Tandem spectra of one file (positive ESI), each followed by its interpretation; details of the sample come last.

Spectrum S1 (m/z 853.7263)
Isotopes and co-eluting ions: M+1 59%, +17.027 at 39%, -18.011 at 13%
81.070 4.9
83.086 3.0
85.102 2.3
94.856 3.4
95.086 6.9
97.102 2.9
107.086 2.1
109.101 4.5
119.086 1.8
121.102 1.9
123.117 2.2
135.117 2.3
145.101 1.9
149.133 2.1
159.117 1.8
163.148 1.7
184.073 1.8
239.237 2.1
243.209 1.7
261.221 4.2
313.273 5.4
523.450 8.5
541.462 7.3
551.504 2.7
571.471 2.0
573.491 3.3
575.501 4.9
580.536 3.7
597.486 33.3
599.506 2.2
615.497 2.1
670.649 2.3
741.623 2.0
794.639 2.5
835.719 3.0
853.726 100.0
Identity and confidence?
Composition C55H97O6+; not identified further. Class: Glycerolipids. Estimated probability 0.95. Eluted at 838 s. Energy setting: 25.
Annotated peaks: 81.070 C6H9+; 83.086 C6H11+; 85.102 C6H13+; 95.086 C7H11+; 97.102 C7H13+; 107.086 C8H11+; 109.101 C8H13+; 119.086 C9H11+; 121.102 C9H13+; 123.117 C9H15+; 135.117 C10H15+; 145.101 C11H13+; 149.133 C11H17+; 159.117 C12H15+; 163.148 C12H19+; 239.237 C16H31O+; 261.221 C18H29O+; 313.273 C19H37O3+; 523.450 C36H59O2+; 541.462 C36H61O3+; 551.504 C35H67O4+; 571.471 C37H63O4+; 573.491 C37H65O4+; 597.486 C39H65O4+; 599.506 C39H67O4+; 615.497 C39H67O5+; 835.719 C55H95O5+ (loss of H2O); 853.726 C55H97O6+ precursor

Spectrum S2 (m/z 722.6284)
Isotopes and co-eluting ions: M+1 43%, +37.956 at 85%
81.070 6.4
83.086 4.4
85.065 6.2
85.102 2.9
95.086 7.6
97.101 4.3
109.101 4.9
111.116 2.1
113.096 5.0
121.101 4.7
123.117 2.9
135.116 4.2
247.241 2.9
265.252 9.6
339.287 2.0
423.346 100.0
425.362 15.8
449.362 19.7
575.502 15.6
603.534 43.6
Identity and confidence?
Likely formula C44H80O6 ([M+NH4]+, ion C44H84NO6+). Class: Glycerolipids. Estimated probability 0.97. Eluted at 839 s. Energy setting: 25.
Annotated peaks: 81.070 C6H9+; 83.086 C6H11+; 85.065 C5H9O+; 95.086 C7H11+; 97.101 C7H13+; 109.101 C8H13+; 113.096 C7H13O+; 121.101 C9H13+; 135.116 C10H15+; 265.252 C18H33O+; 423.346 C26H47O4+; 425.362 C26H49O4+; 449.362 C28H49O4+; 575.502 C37H67O4+ (loss of C7H17NO2); 603.534 C39H71O4+ (loss of C5H13NO2)

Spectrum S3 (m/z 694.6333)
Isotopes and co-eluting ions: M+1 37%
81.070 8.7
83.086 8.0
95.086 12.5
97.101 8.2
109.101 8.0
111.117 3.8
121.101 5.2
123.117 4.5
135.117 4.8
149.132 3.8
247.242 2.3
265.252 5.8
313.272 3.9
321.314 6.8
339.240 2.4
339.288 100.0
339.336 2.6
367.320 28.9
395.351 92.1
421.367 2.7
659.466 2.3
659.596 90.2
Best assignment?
Lipid: DG 18:1_22:1 (C43H80O5, [M+NH4]+). Eluted at 842 s. Energy setting: 25.
Annotated peaks: 81.070 C6H9+; 83.086 C6H11+; 95.086 C7H11+; 97.101 C7H13+; 109.101 C8H13+; 121.101 C9H13+; 123.117 C9H15+; 135.117 C10H15+; 265.252 C18H33O+; 321.314 C22H41O+; 367.320 C23H43O3+; 395.351 C25H47O3+; 659.596 C43H79O4+ (loss of H2O + NH3)

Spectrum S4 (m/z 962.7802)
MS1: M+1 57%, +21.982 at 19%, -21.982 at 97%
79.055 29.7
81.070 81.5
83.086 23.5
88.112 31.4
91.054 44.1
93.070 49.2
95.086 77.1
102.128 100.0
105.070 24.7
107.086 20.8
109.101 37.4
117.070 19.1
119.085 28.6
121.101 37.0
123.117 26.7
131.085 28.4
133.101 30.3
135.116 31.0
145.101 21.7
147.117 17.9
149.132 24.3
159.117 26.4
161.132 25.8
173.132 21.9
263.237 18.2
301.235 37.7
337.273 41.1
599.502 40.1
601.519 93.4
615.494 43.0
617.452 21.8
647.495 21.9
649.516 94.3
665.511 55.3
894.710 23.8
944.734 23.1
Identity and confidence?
Level 4: C61H104NO7+. Eluted at 843 s. Energy setting: 25.
Annotated peaks: 79.055 C6H7+; 81.070 C6H9+; 83.086 C6H11+; 88.112 C5H14N+; 91.054 C7H7+; 93.070 C7H9+; 95.086 C7H11+; 102.128 C6H16N+; 105.070 C8H9+; 107.086 C8H11+; 109.101 C8H13+; 117.070 C9H9+; 119.085 C9H11+; 121.101 C9H13+; 123.117 C9H15+; 131.085 C10H11+; 133.101 C10H13+; 135.116 C10H15+; 145.101 C11H13+; 147.117 C11H15+; 149.132 C11H17+; 159.117 C12H15+; 161.132 C12H17+; 173.132 C13H17+; 263.237 C18H31O+; 337.273 C21H37O3+; 599.502 C39H67O4+; 601.519 C39H69O4+; 894.710 C60H94O5+•

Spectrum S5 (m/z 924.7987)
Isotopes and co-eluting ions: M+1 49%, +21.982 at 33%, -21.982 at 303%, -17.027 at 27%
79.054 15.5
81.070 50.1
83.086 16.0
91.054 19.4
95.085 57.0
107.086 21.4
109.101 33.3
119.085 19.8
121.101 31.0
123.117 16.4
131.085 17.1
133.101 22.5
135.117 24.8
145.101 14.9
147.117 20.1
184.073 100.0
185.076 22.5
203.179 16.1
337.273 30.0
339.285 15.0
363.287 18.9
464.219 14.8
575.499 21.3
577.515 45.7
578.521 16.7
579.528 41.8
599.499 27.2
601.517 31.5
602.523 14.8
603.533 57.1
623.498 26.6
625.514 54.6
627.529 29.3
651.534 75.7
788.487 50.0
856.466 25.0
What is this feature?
Precursor ion composition C59H106NO6+; no structure assigned. Eluted at 843 s. Energy setting: 25.
Annotated peaks: 79.054 C6H7+; 81.070 C6H9+; 83.086 C6H11+; 91.054 C7H7+; 95.085 C7H11+; 107.086 C8H11+; 109.101 C8H13+; 119.085 C9H11+; 121.101 C9H13+; 123.117 C9H15+; 131.085 C10H11+; 133.101 C10H13+; 135.117 C10H15+; 145.101 C11H13+; 147.117 C11H15+; 184.073 C9H12O4+•; 203.179 C15H23+; 603.533 C39H71O4+; 651.534 C43H71O4+

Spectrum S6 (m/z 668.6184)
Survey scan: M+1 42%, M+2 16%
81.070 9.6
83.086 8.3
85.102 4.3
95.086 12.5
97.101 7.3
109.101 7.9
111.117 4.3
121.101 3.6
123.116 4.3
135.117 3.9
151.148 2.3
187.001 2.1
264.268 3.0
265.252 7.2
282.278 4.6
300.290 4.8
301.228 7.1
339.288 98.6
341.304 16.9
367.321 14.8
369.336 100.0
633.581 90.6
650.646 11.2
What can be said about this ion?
Lipid: DG 18:1_20:0 (C41H78O5, [M+NH4]+). Eluted at 844 s. Energy setting: 25.
Annotated peaks: 81.070 C6H9+; 83.086 C6H11+; 85.102 C6H13+; 95.086 C7H11+; 97.101 C7H13+; 109.101 C8H13+; 111.117 C8H15+; 123.116 C9H15+; 265.252 C18H33O+; 300.290 C18H38NO2+; 339.288 C21H39O3+; 367.321 C23H43O3+; 369.336 C23H45O3+; 633.581 C41H77O4+ (loss of H2O + NH3)

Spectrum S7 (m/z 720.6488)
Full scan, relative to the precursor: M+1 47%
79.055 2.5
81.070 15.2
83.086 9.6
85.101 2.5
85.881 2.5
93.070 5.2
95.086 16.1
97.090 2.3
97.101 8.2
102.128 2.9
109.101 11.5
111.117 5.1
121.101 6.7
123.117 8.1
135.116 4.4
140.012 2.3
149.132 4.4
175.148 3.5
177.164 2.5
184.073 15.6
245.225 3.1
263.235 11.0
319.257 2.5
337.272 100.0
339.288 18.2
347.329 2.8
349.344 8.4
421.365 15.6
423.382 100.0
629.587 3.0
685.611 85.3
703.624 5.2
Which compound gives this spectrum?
Level 3: DG 18:2_24:1 | C45H82O5 | [M+NH4]+. Eluted at 850 s. Energy setting: 25.
Annotated peaks: 81.070 C6H9+; 83.086 C6H11+; 93.070 C7H9+; 95.086 C7H11+; 97.101 C7H13+; 109.101 C8H13+; 111.117 C8H15+; 121.101 C9H13+; 123.117 C9H15+; 135.116 C10H15+; 149.132 C11H17+; 685.611 C45H81O4+ (loss of H2O + NH3); 703.624 C45H83O5+ (loss of NH3)

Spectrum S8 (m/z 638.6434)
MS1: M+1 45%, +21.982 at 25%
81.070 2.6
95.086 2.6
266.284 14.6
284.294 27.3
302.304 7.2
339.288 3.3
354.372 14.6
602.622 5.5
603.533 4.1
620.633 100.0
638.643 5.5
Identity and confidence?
Likely formula C41H83NO3 ([M+H]+, ion C41H84NO3+). Class: Sphingolipids. Estimated probability 1.00. Eluted at 852 s. Energy setting: 25.
Annotated peaks: 266.284 C18H36N+; 284.294 C18H38NO+; 354.372 C23H48NO+; 602.622 C41H80NO+ (loss of 2 H2O); 620.633 C41H82NO2+ (loss of H2O); 638.643 C41H84NO3+ precursor

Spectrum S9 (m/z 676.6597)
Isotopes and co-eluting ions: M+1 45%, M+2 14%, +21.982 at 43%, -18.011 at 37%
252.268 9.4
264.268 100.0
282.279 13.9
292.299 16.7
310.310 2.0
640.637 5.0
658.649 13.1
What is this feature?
Level 3: Cer 18:1;O2/26:1 | C44H85NO3 | [M+H]+. Eluted at 854 s. Energy setting: 25.
Annotated peaks: 264.268 C18H34N+; 282.279 C18H36NO+; 640.637 C44H82NO+ (loss of 2 H2O); 658.649 C44H84NO2+ (loss of H2O)

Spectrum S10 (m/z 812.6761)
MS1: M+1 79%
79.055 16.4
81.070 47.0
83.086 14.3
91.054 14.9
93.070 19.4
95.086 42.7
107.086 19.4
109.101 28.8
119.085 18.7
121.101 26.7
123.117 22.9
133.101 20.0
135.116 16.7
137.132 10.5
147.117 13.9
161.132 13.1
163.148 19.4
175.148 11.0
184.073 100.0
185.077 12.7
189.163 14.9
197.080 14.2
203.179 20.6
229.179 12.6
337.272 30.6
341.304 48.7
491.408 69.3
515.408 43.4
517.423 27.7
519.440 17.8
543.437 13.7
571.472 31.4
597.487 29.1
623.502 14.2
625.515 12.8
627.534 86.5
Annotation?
triacylglycerol; TG 48:6; C51H86O6; [M+NH4]+. Eluted at 854 s. Energy setting: 25.
Annotated peaks: 79.055 C6H7+; 81.070 C6H9+; 83.086 C6H11+; 91.054 C7H7+; 93.070 C7H9+; 95.086 C7H11+; 107.086 C8H11+; 109.101 C8H13+; 119.085 C9H11+; 121.101 C9H13+; 123.117 C9H15+; 133.101 C10H13+; 135.116 C10H15+; 137.132 C10H17+; 147.117 C11H15+; 161.132 C12H17+; 163.148 C12H19+; 175.148 C13H19+; 189.163 C14H21+; 341.304 C21H41O3+; 491.408 C31H55O4+; 515.408 C33H55O4+; 519.440 C33H59O4+; 571.472 C37H63O4+; 597.487 C39H65O4+; 623.502 C41H67O4+ (loss of C10H23NO2); 627.534 C41H71O4+ (loss of C10H19NO2)

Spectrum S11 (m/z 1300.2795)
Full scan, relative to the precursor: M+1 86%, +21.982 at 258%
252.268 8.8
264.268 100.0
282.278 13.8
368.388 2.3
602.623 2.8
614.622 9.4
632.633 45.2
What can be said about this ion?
Composition C84H167N2O6+; not identified further. Class: Sphingolipids. Estimated probability 0.96. Eluted at 858 s. Energy setting: 25.
Annotated peaks: 252.268 C17H34N+; 264.268 C18H34N+; 282.278 C18H36NO+

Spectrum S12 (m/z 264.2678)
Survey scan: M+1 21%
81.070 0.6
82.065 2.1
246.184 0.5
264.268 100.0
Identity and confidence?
Composition C18H34N+; not identified further. Estimated probability 0.98. Eluted at 859 s. Energy setting: 25.
Annotated peaks: 81.070 C6H9+ (loss of C12H25N); 82.065 C5H8N+ (loss of C13H26); 264.268 C18H34N+ precursor

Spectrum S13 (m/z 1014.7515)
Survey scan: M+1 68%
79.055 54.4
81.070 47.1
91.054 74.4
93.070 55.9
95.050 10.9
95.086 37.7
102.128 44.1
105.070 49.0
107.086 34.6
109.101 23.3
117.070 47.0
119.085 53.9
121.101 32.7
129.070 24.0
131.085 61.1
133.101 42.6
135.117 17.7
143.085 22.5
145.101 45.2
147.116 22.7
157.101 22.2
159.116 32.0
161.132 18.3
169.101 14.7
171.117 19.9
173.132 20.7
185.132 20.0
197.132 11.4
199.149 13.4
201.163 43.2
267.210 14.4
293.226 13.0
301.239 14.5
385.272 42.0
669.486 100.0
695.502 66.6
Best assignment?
Composition C67H100NO6+; not identified further. Class: Glycerolipids. Estimated probability 0.92. Eluted at 861 s. Energy setting: 25.
Annotated peaks: 79.055 C6H7+; 81.070 C6H9+; 91.054 C7H7+; 93.070 C7H9+; 95.050 C6H7O+; 95.086 C7H11+; 105.070 C8H9+; 107.086 C8H11+; 109.101 C8H13+; 117.070 C9H9+; 119.085 C9H11+; 121.101 C9H13+; 129.070 C10H9+; 131.085 C10H11+; 133.101 C10H13+; 135.117 C10H15+; 143.085 C11H11+; 145.101 C11H13+; 147.116 C11H15+; 157.101 C12H13+; 159.116 C12H15+; 161.132 C12H17+; 169.101 C13H13+; 171.117 C13H15+; 173.132 C13H17+; 185.132 C14H17+; 197.132 C15H17+; 199.149 C15H19+; 201.163 C15H21+; 267.210 C20H27+; 293.226 C22H29+; 301.239 C17H33O4+; 669.486 C45H65O4+; 695.502 C47H67O4+

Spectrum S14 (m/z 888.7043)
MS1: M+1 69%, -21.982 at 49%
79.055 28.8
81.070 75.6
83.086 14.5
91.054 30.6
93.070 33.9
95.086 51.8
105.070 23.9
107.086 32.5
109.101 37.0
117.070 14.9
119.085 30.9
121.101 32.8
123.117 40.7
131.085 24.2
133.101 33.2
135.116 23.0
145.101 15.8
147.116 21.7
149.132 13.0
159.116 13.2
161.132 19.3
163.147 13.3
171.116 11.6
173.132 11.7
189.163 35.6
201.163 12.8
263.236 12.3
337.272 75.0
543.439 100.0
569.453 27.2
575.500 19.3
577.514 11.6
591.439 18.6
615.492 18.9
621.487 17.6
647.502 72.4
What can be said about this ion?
Composition C55H95NNaO6+; not identified further. This ion alone may not settle the call. Estimated probability 0.97. Eluted at 862 s. Energy setting: 25.
Annotated peaks: 79.055 C6H7+; 81.070 C6H9+; 83.086 C6H11+; 91.054 C7H7+; 93.070 C7H9+; 95.086 C7H11+; 105.070 C8H9+; 107.086 C8H11+; 109.101 C8H13+; 117.070 C9H9+; 119.085 C9H11+; 121.101 C9H13+; 123.117 C9H15+; 131.085 C10H11+; 133.101 C10H13+; 135.116 C10H15+; 145.101 C11H13+; 147.116 C11H15+; 149.132 C11H17+; 161.132 C12H17+; 163.147 C12H19+; 173.132 C13H17+; 201.163 C15H21+; 263.236 C16H32NaO+; 337.272 C19H38NaO3+; 543.439 C33H60NaO4+; 569.453 C35H62NaO4+; 575.500 C35H68NaO4+

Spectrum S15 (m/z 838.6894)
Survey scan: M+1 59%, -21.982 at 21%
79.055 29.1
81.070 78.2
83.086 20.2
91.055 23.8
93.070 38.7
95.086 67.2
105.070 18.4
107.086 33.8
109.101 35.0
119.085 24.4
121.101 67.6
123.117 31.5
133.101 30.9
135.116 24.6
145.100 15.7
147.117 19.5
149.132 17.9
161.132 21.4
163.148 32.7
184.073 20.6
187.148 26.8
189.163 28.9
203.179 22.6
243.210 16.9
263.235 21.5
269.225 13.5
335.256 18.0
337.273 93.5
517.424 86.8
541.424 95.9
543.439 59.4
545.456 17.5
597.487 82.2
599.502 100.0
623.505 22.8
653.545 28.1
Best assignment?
Lipid: TG 50:7 (C53H88O6, [M+NH4]+). Only the total of carbons and double bonds is known. Eluted at 864 s. Energy setting: 25.
Annotated peaks: 79.055 C6H7+; 81.070 C6H9+; 83.086 C6H11+; 91.055 C7H7+; 93.070 C7H9+; 95.086 C7H11+; 105.070 C8H9+; 107.086 C8H11+; 109.101 C8H13+; 119.085 C9H11+; 121.101 C9H13+; 123.117 C9H15+; 133.101 C10H13+; 135.116 C10H15+; 147.117 C11H15+; 149.132 C11H17+; 161.132 C12H17+; 163.148 C12H19+; 187.148 C14H19+; 189.163 C14H21+; 203.179 C15H23+; 243.210 C18H27+; 337.273 C21H37O3+; 517.424 C33H57O4+; 541.424 C35H57O4+; 543.439 C35H59O4+; 545.456 C35H61O4+; 597.487 C39H65O4+; 599.502 C39H67O4+; 623.505 C41H67O4+

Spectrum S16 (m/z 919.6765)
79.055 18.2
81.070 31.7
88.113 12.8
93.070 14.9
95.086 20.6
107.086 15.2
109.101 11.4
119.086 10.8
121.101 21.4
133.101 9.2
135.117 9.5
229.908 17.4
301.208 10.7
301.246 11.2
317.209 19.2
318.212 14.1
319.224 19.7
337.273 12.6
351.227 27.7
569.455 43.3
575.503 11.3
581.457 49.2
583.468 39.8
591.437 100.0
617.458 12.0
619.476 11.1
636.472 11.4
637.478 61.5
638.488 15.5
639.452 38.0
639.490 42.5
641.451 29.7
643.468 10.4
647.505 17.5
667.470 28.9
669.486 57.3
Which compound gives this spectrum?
Ion formula probably C59H92NaO6+. Eluted at 865 s. Energy setting: 25.
Annotated peaks: 79.055 C6H7+; 81.070 C6H9+; 93.070 C7H9+; 95.086 C7H11+; 107.086 C8H11+; 109.101 C8H13+; 119.086 C9H11+; 121.101 C9H13+; 133.101 C10H13+; 135.117 C10H15+; 317.209 C18H30NaO3+; 319.224 C18H32NaO3+; 583.468 C36H64NaO4+; 591.437 C37H60NaO4+; 617.458 C41H61O4+; 619.476 C41H63O4+; 636.472 C39H65NaO5+•; 638.488 C39H67NaO5+•; 643.468 C41H64NaO4+; 647.505 C43H67O4+

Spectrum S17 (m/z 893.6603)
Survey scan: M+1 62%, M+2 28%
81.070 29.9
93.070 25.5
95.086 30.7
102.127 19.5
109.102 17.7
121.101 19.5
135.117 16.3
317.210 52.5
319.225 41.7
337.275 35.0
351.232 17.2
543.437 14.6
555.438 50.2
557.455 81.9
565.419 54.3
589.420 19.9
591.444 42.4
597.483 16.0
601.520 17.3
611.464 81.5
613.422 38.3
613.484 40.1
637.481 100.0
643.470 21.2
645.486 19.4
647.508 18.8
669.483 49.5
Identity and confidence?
Ion formula probably C57H90NaO6+. Eluted at 865 s. Energy setting: 25.
Annotated peaks: 81.070 C6H9+; 93.070 C7H9+; 95.086 C7H11+; 109.102 C8H13+; 121.101 C9H13+; 135.117 C10H15+; 317.210 C18H30NaO3+; 319.225 C18H32NaO3+; 337.275 C21H37O3+; 351.232 C24H31O2+; 543.437 C33H60NaO4+; 555.438 C34H60NaO4+; 591.444 C39H59O4+; 611.464 C37H64NaO5+; 613.422 C39H58NaO4+; 613.484 C39H65O5+; 637.481 C39H66NaO5+; 643.470 C41H64NaO4+

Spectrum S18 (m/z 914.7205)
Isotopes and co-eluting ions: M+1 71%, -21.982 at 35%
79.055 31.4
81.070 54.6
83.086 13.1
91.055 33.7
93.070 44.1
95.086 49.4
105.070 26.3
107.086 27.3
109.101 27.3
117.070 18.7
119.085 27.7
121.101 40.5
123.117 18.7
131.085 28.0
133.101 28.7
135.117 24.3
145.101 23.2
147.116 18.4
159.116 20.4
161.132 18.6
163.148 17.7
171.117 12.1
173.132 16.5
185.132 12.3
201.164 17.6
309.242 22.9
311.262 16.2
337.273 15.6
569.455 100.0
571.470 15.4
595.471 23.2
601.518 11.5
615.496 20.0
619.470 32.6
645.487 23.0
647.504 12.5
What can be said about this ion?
Lipid: TG 56:11 (C59H92O6, [M+NH4]+). Only the total of carbons and double bonds is known. Eluted at 870 s. Energy setting: 25.
Annotated peaks: 79.055 C6H7+; 81.070 C6H9+; 83.086 C6H11+; 91.055 C7H7+; 93.070 C7H9+; 95.086 C7H11+; 105.070 C8H9+; 107.086 C8H11+; 109.101 C8H13+; 117.070 C9H9+; 119.085 C9H11+; 121.101 C9H13+; 123.117 C9H15+; 131.085 C10H11+; 133.101 C10H13+; 135.117 C10H15+; 145.101 C11H13+; 147.116 C11H15+; 159.116 C12H15+; 161.132 C12H17+; 163.148 C12H19+; 171.117 C13H15+; 173.132 C13H17+; 185.132 C14H17+; 201.164 C15H21+; 309.242 C19H33O3+; 311.262 C22H33N+•; 337.273 C21H37O3+; 569.455 C37H61O4+; 595.471 C39H63O4+; 601.518 C39H69O4+; 619.470 C41H63O4+; 645.487 C43H65O4+; 647.504 C43H67O4+

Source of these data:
Organism or sample type: Mus musculus
Mass spectrometer: Thermo Q Exactive Plus Orbitrap
Study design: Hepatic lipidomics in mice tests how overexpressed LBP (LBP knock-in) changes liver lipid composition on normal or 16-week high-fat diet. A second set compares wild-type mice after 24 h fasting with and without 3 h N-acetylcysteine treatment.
Treatment: 24 h fasting, no NAC
Material: liver
Genotype: wild type
Method: positive mode, reversed phase C18
This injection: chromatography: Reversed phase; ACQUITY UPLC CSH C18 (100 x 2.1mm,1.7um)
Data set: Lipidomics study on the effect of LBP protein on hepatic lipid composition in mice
